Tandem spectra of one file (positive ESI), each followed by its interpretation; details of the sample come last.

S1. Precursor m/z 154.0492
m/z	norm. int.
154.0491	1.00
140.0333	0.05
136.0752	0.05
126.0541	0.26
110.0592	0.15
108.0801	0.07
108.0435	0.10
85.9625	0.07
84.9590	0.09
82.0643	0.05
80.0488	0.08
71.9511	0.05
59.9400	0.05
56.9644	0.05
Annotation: Ion formula C7H8NO3+; adduct and structure open. Retention time: 5.5 min.
Annotated peaks: 154.0491 precursor; 140.0333 C6H6NO3+ (CH2 lost); 126.0541 C6H8NO2+ (CO lost); 110.0592 C6H8NO+ (CO2 lost); 108.0435 C6H6NO+ (CH2O2 lost); 82.0643 C5H8N+ (C2O3 lost); 80.0488 C5H6N+ (C2H2O3 lost)

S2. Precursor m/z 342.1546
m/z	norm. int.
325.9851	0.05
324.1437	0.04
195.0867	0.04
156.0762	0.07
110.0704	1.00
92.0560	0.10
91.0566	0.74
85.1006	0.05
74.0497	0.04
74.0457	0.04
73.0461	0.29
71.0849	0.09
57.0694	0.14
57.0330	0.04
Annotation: Ion formula C17H20N5O3+; adduct and structure open. Class: Carboxylic acids and derivatives. Retention time: 5.5 min.
Annotated peaks: 156.0762 C6H10N3O2+; 110.0704 C5H8N3+; 85.1006 C6H13+; 71.0849 C5H11+; 57.0694 C4H9+; 57.0330 C3H5O+

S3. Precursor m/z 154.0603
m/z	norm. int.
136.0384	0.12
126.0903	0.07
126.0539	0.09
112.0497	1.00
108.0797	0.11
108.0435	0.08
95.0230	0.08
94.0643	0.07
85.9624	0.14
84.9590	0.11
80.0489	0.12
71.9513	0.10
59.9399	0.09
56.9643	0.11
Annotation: C6H8N3O2+; most likely C6H7N3O2 as [M+H]+. No structure assigned. Retention time: 5.6 min.
Ranked candidates for C6H7N3O2 [M+H]+: N-(2-oxo-1H-pyrimidin-6-yl)acetamide, CC(=O)Nc1ccnc(=O)[nH]1, p=40%; none of these, p=60%
Annotated peaks: 112.0497 C4H6N3O+ (C2H2O lost); 95.0230 C4H3N2O+ (C2H5NO lost); 80.0489 C5H6N+ (CH2N2O2 lost)

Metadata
Organism or sample type: Homo sapiens
Mass spectrometer: Orbitrap Fusion Lumos
Sample metadata: method: C18 HSS T3, positive mode; extract: cold ethanol protein precipitation; material: plasma (NIST SRM 1950)
Dataset: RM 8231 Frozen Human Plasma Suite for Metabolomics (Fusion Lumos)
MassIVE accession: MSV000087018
